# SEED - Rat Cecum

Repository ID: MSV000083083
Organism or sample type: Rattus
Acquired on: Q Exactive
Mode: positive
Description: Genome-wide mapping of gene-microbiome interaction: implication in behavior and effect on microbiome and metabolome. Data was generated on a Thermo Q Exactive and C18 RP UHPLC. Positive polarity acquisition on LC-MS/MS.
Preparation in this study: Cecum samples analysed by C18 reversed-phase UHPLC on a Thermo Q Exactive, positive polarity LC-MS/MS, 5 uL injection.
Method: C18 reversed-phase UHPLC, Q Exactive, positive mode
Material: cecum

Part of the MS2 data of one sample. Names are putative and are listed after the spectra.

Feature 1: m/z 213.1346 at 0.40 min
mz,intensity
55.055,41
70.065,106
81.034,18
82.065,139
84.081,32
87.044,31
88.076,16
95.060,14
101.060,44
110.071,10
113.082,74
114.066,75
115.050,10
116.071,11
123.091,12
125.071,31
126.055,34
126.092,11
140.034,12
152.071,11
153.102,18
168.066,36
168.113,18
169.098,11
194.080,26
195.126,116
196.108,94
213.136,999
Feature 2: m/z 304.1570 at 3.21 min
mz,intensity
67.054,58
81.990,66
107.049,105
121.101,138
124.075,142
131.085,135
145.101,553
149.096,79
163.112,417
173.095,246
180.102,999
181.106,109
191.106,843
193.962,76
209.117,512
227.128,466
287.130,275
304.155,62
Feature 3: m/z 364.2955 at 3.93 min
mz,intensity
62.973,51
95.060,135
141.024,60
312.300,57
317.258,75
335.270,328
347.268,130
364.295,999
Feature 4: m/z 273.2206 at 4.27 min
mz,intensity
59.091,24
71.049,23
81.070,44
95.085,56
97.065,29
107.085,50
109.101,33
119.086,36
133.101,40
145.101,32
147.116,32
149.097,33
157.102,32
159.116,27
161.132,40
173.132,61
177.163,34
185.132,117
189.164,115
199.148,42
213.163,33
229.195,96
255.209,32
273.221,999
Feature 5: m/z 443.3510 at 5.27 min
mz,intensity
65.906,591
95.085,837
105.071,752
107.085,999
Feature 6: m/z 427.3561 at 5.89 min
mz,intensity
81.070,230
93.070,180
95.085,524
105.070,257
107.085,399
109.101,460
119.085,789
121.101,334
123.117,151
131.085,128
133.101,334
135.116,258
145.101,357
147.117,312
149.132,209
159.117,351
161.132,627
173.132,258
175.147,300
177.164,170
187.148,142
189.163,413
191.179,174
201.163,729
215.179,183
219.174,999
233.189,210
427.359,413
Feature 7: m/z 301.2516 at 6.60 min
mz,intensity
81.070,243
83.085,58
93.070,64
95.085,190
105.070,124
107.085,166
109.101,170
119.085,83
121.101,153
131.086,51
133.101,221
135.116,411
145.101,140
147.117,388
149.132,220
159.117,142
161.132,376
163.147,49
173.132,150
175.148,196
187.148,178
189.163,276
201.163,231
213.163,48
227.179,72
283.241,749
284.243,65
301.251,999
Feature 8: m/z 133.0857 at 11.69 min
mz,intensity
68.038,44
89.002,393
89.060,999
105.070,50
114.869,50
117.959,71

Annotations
1 (213.1346): Ion formula C9H17N4O2+; adduct and structure open.
Peak formulas, by exact mass: 213.136 = C9H17N4O2+ precursor | 196.108 = C9H14N3O2+ (NH3 lost) | 169.098 = C8H13N2O2+ (CH4N2 lost) | 168.113 = C8H14N3O+ (CH3NO lost) | 153.102 = C8H13N2O+ (CH4N2O lost) | 152.071 = C8H10NO2+ (CH7N3 lost) | 126.092 = C7H12NO+ (C2H5N3O lost) | 126.055 = C6H8NO2+ (C3H9N3 lost) | 125.071 = C6H9N2O+ (C3H8N2O lost) | 123.091 = C7H11N2+ (C2H6N2O2 lost) | 115.050 = C4H7N2O2+ (C5H10N2 lost) | 114.066 = C4H8N3O+ (C5H9NO lost) | 113.082 = C4H9N4+ (C5H8O2 lost) | 110.071 = C5H8N3+ (C4H9NO2 lost) | 101.060 = C5H9O2+ (C4H8N4 lost) | 95.060 = C5H7N2+ (C4H10N2O2 lost) | 88.076 = C4H10NO+ (C5H7N3O lost) | 87.044 = C4H7O2+ (C5H10N4 lost) | 84.081 = C5H10N+ (C4H7N3O2 lost) | 82.065 = C5H8N+ (C4H9N3O2 lost) | 81.034 = C5H5O+ (C4H12N4O lost) | 70.065 = C4H8N+ (C5H9N3O2 lost) | 55.055 = C4H7+ (C5H10N4O2 lost)
2 (304.1570): Ion formula C14H26NO4S+; adduct and structure open.
Peak formulas, by exact mass: 304.155 = C14H26NO4S+ precursor | 287.130 = C14H23O4S+ (NH3 lost) | 227.128 = C12H19O4+ (C2H7NS lost) | 209.117 = C12H17O3+ (C2H9NOS lost) | 191.106 = C12H15O2+ (C2H11NO2S lost) | 180.102 = C10H14NO2+ (C4H12O2S lost) | 173.095 = C12H13O+ (C2H13NO3S lost) | 163.112 = C11H15O+ (C3H11NO3S lost) | 149.096 = C10H13O+ (C4H13NO3S lost) | 145.101 = C11H13+ (C3H13NO4S lost) | 131.085 = C10H11+ (C4H15NO4S lost) | 121.101 = C9H13+ (C5H13NO4S lost) | 107.049 = C7H7O+ (C7H19NO3S lost) | 67.054 = C5H7+
3 (364.2955): Ion formula C21H38N3O2+; adduct and structure open.
Peak formulas, by exact mass: 364.295 = C21H38N3O2+ precursor | 347.268 = C21H35N2O2+ (NH3 lost) | 335.270 = C20H35N2O2+ (CH3N lost) | 317.258 = C20H33N2O+ (CH5NO lost) | 95.060 = C5H7N2+
4 (273.2206): Ion formula C19H29O+; adduct and structure open.
Peak formulas, by exact mass: 273.221 = C19H29O+ precursor | 255.209 = C19H27+ (H2O lost) | 229.195 = C17H25+ (C2H4O lost) | 213.163 = C16H21+ (C3H8O lost) | 199.148 = C15H19+ (C4H10O lost) | 189.164 = C14H21+ (C5H8O lost) | 185.132 = C14H17+ (C5H12O lost) | 177.163 = C13H21+ (C6H8O lost) | 173.132 = C13H17+ (C6H12O lost) | 161.132 = C12H17+ (C7H12O lost) | 159.116 = C12H15+ (C7H14O lost) | 157.102 = C12H13+ (C7H16O lost) | 149.097 = C10H13O+ (C9H16 lost) | 147.116 = C11H15+ (C8H14O lost) | 145.101 = C11H13+ (C8H16O lost) | 133.101 = C10H13+ (C9H16O lost) | 119.086 = C9H11+ (C10H18O lost) | 109.101 = C8H13+ (C11H16O lost) | 107.085 = C8H11+ (C11H18O lost) | 97.065 = C6H9O+ (C13H20 lost) | 95.085 = C7H11+ (C12H18O lost) | 81.070 = C6H9+ (C13H20O lost) | 71.049 = C4H7O+
5 (443.3510): Ion formula C29H47O3+; adduct and structure open.
Peak formulas, by exact mass: 107.085 = C8H11+ | 105.071 = C8H9+ | 95.085 = C7H11+
6 (427.3561): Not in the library, but it fragments like 3-Hydroxy-11-ursen-28,13-olide (CC1CCC23CCC4(C)C5(C)CCC6C(C)(C)C(O)CCC6(C)C5C=CC4(OC2=O)C3C1C) offset by -27.9949 = -CO. (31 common, 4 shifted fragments) So [M+H]+ of C29H46O2. Treat the relationship as a lead only.
Peak formulas, by exact mass: 427.359 = C29H47O2+ precursor | 219.174 = C15H23O+ | 215.179 = C16H23+ | 201.163 = C15H21+ | 191.179 = C14H23+ | 189.163 = C14H21+ | 187.148 = C14H19+ | 177.164 = C13H21+ | 175.147 = C13H19+ | 173.132 = C13H17+ | 161.132 = C12H17+ | 159.117 = C12H15+ | 149.132 = C11H17+ | 147.117 = C11H15+ | 145.101 = C11H13+ | 135.116 = C10H15+ | 133.101 = C10H13+ | 131.085 = C10H11+ | 123.117 = C9H15+ | 121.101 = C9H13+ | 119.085 = C9H11+ | 109.101 = C8H13+ | 107.085 = C8H11+ | 105.070 = C8H9+ | 95.085 = C7H11+ | 93.070 = C7H9+ | 81.070 = C6H9+
7 (301.2516): Level 3: related to the [M+H]+ ion of 2-Androstenone, CC12CCC3C(CCC4CC=CCC43C)C1CCC2=O, with +C2H4 (+28.0313 Da). (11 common, 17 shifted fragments) That gives C21H32O ([M+H]+). The scaffold is a hypothesis.
Peak formulas, by exact mass: 301.251 = C21H33O+ precursor | 283.241 = C21H31+ (H2O lost) | 227.179 = C17H23+ (C4H10O lost) | 213.163 = C16H21+ (C5H12O lost) | 201.163 = C15H21+ (C6H12O lost) | 189.163 = C14H21+ (C7H12O lost) | 187.148 = C14H19+ (C7H14O lost) | 175.148 = C13H19+ (C8H14O lost) | 173.132 = C13H17+ (C8H16O lost) | 163.147 = C12H19+ (C9H14O lost) | 161.132 = C12H17+ (C9H16O lost) | 159.117 = C12H15+ (C9H18O lost) | 149.132 = C11H17+ (C10H16O lost) | 147.117 = C11H15+ (C10H18O lost) | 145.101 = C11H13+ (C10H20O lost) | 135.116 = C10H15+ (C11H18O lost) | 133.101 = C10H13+ (C11H20O lost) | 131.086 = C10H11+ (C11H22O lost) | 121.101 = C9H13+ (C12H20O lost) | 119.085 = C9H11+ (C12H22O lost) | 109.101 = C8H13+ (C13H20O lost) | 107.085 = C8H11+ (C13H22O lost) | 105.070 = C8H9+ (C13H24O lost) | 95.085 = C7H11+ | 93.070 = C7H9+ | 83.085 = C6H11+ | 81.070 = C6H9+
8 (133.0857): Ion formula C6H13O3+; adduct and structure open. May be an in-source fragment.
Peak formulas, by exact mass: 89.060 = C4H9O2+ (C2H4O lost)
